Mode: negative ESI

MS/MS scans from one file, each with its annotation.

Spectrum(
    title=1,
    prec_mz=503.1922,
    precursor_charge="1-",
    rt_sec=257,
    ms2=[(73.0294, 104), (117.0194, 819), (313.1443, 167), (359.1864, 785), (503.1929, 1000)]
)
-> Composition C26H31O10-; not identified further. Confidence 1.00.
Peaks:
- 73.0294 = C3H5O2-
- 117.0194 = C4H5O4-
- 313.1443 = C19H21O4-
- 359.1864 = C21H27O5-
- 503.1929 = C26H31O10- (precursor)

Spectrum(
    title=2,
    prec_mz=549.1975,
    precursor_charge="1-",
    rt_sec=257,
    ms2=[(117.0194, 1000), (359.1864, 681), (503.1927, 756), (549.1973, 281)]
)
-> Composition C27H33O12-; not identified further. Confidence 0.99.
Peaks:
- 117.0194 = C4H5O4-
- 359.1864 = C21H27O5-
- 503.1927 = C26H31O10- loss of CH2O2
- 549.1973 = C27H33O12- (precursor)

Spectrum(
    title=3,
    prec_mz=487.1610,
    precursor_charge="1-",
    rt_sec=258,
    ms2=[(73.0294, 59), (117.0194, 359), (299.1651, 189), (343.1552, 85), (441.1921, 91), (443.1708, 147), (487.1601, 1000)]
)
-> C25H27O10-; most likely C25H28O10 as [M-H]-. No structure assigned. Confidence 0.76.
Peaks:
- 73.0294 = C3H5O2-
- 117.0194 = C4H5O4-
- 299.1651 = C19H23O3-
- 343.1552 = C20H23O5-
- 443.1708 = C24H27O8- loss of CO2
- 487.1601 = C25H27O10- (precursor)

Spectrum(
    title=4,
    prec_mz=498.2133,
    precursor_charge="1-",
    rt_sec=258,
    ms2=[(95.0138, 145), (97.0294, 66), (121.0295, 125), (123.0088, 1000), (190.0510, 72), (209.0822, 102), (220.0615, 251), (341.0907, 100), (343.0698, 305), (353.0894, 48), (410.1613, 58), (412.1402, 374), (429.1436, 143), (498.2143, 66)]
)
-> Tentative composition C27H32NO8-. Confidence 0.53.
Peaks:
- 95.0138 = C5H3O2-
- 97.0294 = C5H5O2-
- 121.0295 = C7H5O2-
- 190.0510 = C10H8NO3-
- 209.0822 = C11H13O4-
- 220.0615 = C11H10NO4-
- 343.0698 = C17H13NO7-•
- 410.1613 = C23H24NO6- loss of C4H8O2
- 412.1402 = C22H22NO7- loss of C5H10O
- 429.1436 = C22H23NO8-•
- 498.2143 = C27H32NO8- (precursor)

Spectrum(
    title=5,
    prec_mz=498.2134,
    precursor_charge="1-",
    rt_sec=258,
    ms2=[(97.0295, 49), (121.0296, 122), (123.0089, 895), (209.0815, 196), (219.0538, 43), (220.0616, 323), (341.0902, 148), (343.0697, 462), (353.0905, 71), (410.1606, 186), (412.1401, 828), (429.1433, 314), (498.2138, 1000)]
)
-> Tentative composition C27H32NO8-. Confidence 0.53.
Peaks:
- 97.0295 = C5H5O2-
- 121.0296 = C7H5O2-
- 209.0815 = C11H13O4-
- 220.0616 = C11H10NO4-
- 341.0902 = C18H15NO6-•
- 343.0697 = C17H13NO7-•
- 410.1606 = C23H24NO6- loss of C4H8O2
- 412.1401 = C22H22NO7- loss of C5H10O
- 429.1433 = C22H23NO8-•
- 498.2138 = C27H32NO8- (precursor)

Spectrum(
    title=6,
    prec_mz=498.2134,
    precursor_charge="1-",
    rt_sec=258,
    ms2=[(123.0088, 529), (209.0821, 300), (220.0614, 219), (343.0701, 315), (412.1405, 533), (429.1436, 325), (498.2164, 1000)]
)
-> Tentative composition C27H32NO8-. Confidence 0.53.
Peaks:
- 209.0821 = C11H13O4-
- 220.0614 = C11H10NO4-
- 343.0701 = C17H13NO7-•
- 412.1405 = C22H22NO7- loss of C5H10O
- 429.1436 = C22H23NO8-•
- 498.2164 = C27H32NO8- (precursor)

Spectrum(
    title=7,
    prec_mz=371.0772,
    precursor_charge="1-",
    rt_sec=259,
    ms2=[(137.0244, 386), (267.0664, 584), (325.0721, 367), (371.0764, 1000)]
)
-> Composition C19H15O8-; not identified further. Confidence 1.00.
Peaks:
- 137.0244 = C7H5O3-
- 267.0664 = C16H11O4-
- 325.0721 = C18H13O6- loss of CH2O2
- 371.0764 = C19H15O8- (precursor)

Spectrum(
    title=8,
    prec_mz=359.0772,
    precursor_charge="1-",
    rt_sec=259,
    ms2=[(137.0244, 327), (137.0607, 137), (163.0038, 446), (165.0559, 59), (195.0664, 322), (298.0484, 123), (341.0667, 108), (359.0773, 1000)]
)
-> Composition C18H15O8-; not identified further. Confidence 1.00.
Peaks:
- 137.0244 = C7H5O3-
- 137.0607 = C8H9O2-
- 165.0559 = C9H9O3-
- 195.0664 = C10H11O4-
- 298.0484 = C16H10O6-•
- 341.0667 = C18H13O7- loss of H2O
- 359.0773 = C18H15O8- (precursor)

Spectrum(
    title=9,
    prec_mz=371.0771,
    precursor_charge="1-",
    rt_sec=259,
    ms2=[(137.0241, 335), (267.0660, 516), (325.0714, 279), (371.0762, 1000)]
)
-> Composition C19H15O8-; not identified further. Confidence 1.00.
Peaks:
- 137.0241 = C7H5O3-
- 267.0660 = C16H11O4-
- 325.0714 = C18H13O6- loss of CH2O2
- 371.0762 = C19H15O8- (precursor)

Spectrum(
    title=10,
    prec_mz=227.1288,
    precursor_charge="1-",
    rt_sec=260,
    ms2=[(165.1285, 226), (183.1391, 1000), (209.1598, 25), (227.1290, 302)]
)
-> Composition C12H19O4-; not identified further. Confidence 1.00.
Peaks:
- 165.1285 = C11H17O- loss of CH2O3
- 183.1391 = C11H19O2- loss of CO2
- 227.1290 = C12H19O4- (precursor)

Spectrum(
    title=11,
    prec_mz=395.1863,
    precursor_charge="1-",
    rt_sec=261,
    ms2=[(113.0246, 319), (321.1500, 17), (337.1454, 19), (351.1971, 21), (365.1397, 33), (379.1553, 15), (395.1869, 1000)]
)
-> Composition C24H27O5-; not identified further. Confidence 0.99.
Peaks:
- 113.0246 = C5H5O3-
- 321.1500 = C21H21O3- loss of C3H6O2
- 337.1454 = C21H21O4- loss of C3H6O
- 351.1971 = C23H27O3- loss of CO2
- 365.1397 = C22H21O5- loss of C2H6
- 379.1553 = C23H23O5- loss of CH4
- 395.1869 = C24H27O5- (precursor)

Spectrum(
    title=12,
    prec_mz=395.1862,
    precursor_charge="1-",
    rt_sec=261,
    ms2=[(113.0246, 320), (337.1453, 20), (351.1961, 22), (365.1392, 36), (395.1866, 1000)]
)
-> C24H27O5-; most likely C24H28O5 as [M-H]-. No structure assigned. Confidence 0.93.
Peaks:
- 113.0246 = C5H5O3-
- 337.1453 = C21H21O4- loss of C3H6O
- 351.1961 = C23H27O3- loss of CO2
- 365.1392 = C22H21O5- loss of C2H6
- 395.1866 = C24H27O5- (precursor)

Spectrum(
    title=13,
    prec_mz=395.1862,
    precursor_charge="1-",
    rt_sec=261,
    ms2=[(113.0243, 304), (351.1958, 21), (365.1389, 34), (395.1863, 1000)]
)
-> C24H27O5-; most likely C24H28O5 as [M-H]-. No structure assigned. Confidence 0.93.
Peaks:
- 113.0243 = C5H5O3-
- 351.1958 = C23H27O3- loss of CO2
- 365.1389 = C22H21O5- loss of C2H6
- 395.1863 = C24H27O5- (precursor)

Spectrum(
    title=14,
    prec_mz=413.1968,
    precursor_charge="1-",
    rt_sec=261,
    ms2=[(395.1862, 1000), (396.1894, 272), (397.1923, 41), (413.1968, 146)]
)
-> C24H29O6-; most likely C24H30O6 as [M-H]-. No structure assigned. Confidence 0.92.
Peaks:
- 395.1862 = C24H27O5- loss of H2O
- 413.1968 = C24H29O6- (precursor)
Chance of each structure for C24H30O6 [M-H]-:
- CC12CCC3C(CCC4(O)C=CCCC34C=O)C1(O)CC(O)C2c1ccc(=O)oc1, p=15%
- none of these, p=85%

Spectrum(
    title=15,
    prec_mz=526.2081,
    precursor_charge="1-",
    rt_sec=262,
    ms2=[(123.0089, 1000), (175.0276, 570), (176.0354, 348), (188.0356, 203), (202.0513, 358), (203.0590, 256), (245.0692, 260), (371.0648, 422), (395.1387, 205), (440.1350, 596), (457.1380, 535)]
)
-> Best formula C28H33NO9 as [M-H]-; not identified further.
Peaks:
- 175.0276 = C9H5NO3-•
- 176.0354 = C9H6NO3-
- 188.0356 = C10H6NO3-
- 202.0513 = C11H8NO3-
- 203.0590 = C11H9NO3-•
- 245.0692 = C13H11NO4-•
- 371.0648 = C18H13NO8-•
- 440.1350 = C23H22NO8- loss of C5H10O
- 457.1380 = C23H23NO9-•

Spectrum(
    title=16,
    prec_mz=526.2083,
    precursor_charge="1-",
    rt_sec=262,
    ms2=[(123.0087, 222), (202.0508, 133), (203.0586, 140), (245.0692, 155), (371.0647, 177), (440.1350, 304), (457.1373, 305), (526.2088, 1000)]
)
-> Formula only (level 4): C28H33NO9, [M-H]-.
Peaks:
- 202.0508 = C11H8NO3-
- 203.0586 = C11H9NO3-•
- 245.0692 = C13H11NO4-•
- 371.0647 = C18H13NO8-•
- 440.1350 = C23H22NO8- loss of C5H10O
- 457.1373 = C23H23NO9-•
- 526.2088 = C28H32NO9- (precursor)

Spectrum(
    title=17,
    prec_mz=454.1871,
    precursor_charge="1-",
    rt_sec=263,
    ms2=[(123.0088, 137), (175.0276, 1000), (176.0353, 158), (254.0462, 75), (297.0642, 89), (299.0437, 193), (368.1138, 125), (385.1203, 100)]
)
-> C25H28NO7-; most likely C25H29NO7 as [M-H]-. No structure assigned. Confidence 0.74.
Peaks:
- 175.0276 = C9H5NO3-•
- 176.0353 = C9H6NO3-
- 254.0462 = C14H8NO4-
- 299.0437 = C15H9NO6-•
- 368.1138 = C20H18NO6- loss of C5H10O

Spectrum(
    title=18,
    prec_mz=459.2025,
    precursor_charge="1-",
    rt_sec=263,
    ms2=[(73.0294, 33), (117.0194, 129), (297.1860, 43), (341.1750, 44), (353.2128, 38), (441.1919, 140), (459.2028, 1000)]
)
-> Composition C25H31O8-; not identified further. Class: Steroids and steroid derivatives. Confidence 1.00.
Peaks:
- 73.0294 = C3H5O2-
- 117.0194 = C4H5O4-
- 297.1860 = C20H25O2-
- 341.1750 = C21H25O4-
- 353.2128 = C23H29O3-
- 441.1919 = C25H29O7- loss of H2O
- 459.2028 = C25H31O8- (precursor)

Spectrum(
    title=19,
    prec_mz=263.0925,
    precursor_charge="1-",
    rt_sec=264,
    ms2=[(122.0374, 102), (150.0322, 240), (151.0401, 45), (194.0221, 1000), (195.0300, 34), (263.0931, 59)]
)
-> Composition C14H15O5-; not identified further. Confidence 1.00.
Peaks:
- 122.0374 = C7H6O2-•
- 150.0322 = C8H6O3-•
- 151.0401 = C8H7O3-
- 194.0221 = C9H6O5-•
- 263.0931 = C14H15O5- (precursor)

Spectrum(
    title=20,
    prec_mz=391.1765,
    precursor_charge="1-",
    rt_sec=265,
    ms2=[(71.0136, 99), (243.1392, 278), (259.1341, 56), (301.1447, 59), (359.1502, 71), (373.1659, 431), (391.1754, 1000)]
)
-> Composition C21H27O7-; not identified further. Confidence 1.00.
Peaks:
- 71.0136 = C3H3O2-
- 243.1392 = C16H19O2-
- 259.1341 = C16H19O3-
- 301.1447 = C18H21O4- loss of C3H6O3
- 359.1502 = C20H23O6- loss of CH4O
- 373.1659 = C21H25O6- loss of H2O
- 391.1754 = C21H27O7- (precursor)

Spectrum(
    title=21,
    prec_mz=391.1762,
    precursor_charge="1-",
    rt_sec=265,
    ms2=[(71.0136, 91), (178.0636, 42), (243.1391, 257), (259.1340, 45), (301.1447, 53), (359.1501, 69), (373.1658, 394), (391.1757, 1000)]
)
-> Composition C21H27O7-; not identified further. Confidence 1.00.
Peaks:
- 71.0136 = C3H3O2-
- 178.0636 = C10H10O3-•
- 243.1391 = C16H19O2-
- 259.1340 = C16H19O3-
- 301.1447 = C18H21O4- loss of C3H6O3
- 359.1501 = C20H23O6- loss of CH4O
- 373.1658 = C21H25O6- loss of H2O
- 391.1757 = C21H27O7- (precursor)

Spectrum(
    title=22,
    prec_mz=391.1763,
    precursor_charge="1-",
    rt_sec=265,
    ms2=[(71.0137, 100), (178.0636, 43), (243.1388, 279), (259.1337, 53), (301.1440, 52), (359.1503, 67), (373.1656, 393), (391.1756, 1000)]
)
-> Composition C21H27O7-; not identified further. Confidence 1.00.
Peaks:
- 71.0137 = C3H3O2-
- 178.0636 = C10H10O3-•
- 243.1388 = C16H19O2-
- 259.1337 = C16H19O3-
- 301.1440 = C18H21O4- loss of C3H6O3
- 359.1503 = C20H23O6- loss of CH4O
- 373.1656 = C21H25O6- loss of H2O
- 391.1756 = C21H27O7- (precursor)

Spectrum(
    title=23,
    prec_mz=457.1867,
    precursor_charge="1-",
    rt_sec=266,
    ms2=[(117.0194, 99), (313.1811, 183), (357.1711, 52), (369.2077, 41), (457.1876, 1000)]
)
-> Composition C25H29O8-; not identified further. Confidence 0.98.
Peaks:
- 117.0194 = C4H5O4-
- 313.1811 = C20H25O3-
- 357.1711 = C21H25O5-
- 369.2077 = C23H29O4- loss of C2O4
- 457.1876 = C25H29O8- (precursor)

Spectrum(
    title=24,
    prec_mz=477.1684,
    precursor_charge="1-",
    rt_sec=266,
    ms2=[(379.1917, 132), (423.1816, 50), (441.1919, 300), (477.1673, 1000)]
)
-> Composition C25H30ClO7-; not identified further. Confidence 0.97.
Peaks:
- 379.1917 = C24H27O4- loss of CH3ClO3
- 423.1816 = C25H27O6- loss of H3ClO
- 441.1919 = C25H29O7- loss of HCl
- 477.1673 = C25H30ClO7- (precursor)

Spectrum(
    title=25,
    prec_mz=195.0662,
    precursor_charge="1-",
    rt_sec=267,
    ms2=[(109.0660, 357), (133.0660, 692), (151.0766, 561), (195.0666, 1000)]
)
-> C10H11O4-; most likely C10H12O4 as [M-H]-. No structure assigned. Confidence 0.99.
Peaks:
- 109.0660 = C7H9O- loss of C3H2O3
- 133.0660 = C9H9O- loss of CH2O3
- 151.0766 = C9H11O2- loss of CO2
- 195.0666 = C10H11O4- (precursor)

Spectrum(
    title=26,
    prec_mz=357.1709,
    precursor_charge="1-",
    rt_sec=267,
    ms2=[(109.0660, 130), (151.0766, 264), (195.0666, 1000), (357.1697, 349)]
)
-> Composition C21H25O5-; not identified further. Possibly formed in the source. Confidence 1.00.
Peaks:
- 109.0660 = C7H9O-
- 151.0766 = C9H11O2-
- 195.0666 = C10H11O4-
- 357.1697 = C21H25O5- (precursor)

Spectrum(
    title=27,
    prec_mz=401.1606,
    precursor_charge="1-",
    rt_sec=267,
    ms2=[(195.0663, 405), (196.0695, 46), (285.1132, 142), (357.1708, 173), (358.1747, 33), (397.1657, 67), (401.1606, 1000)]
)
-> C22H25O7-; most likely C22H26O7 as [M-H]-. No structure assigned. Confidence 0.94.
Peaks:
- 195.0663 = C10H11O4-
- 285.1132 = C17H17O4-
- 357.1708 = C21H25O5- loss of CO2
- 401.1606 = C22H25O7- (precursor)

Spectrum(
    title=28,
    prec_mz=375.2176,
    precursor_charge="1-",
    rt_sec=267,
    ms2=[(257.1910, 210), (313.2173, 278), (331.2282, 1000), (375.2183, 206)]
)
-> C22H31O5-; most likely C22H32O5 as [M-H]-. No structure assigned. Confidence 0.99.
Peaks:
- 257.1910 = C18H25O-
- 313.2173 = C21H29O2- loss of CH2O3
- 331.2282 = C21H31O3- loss of CO2
- 375.2183 = C22H31O5- (precursor)

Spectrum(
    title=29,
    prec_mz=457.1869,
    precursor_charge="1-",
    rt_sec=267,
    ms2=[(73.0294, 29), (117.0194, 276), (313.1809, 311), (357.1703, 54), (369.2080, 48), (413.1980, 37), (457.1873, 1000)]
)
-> Composition C25H29O8-; not identified further. Confidence 0.98.
Peaks:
- 73.0294 = C3H5O2-
- 117.0194 = C4H5O4-
- 313.1809 = C20H25O3-
- 357.1703 = C21H25O5-
- 369.2080 = C23H29O4- loss of C2O4
- 413.1980 = C24H29O6- loss of CO2
- 457.1873 = C25H29O8- (precursor)

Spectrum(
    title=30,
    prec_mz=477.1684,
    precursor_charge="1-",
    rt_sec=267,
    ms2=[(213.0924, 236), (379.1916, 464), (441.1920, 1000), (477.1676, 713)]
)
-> Composition C25H30ClO7-; not identified further. Confidence 0.97.
Peaks:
- 213.0924 = C14H13O2-
- 379.1916 = C24H27O4- loss of CH3ClO3
- 441.1920 = C25H29O7- loss of HCl
- 477.1676 = C25H30ClO7- (precursor)
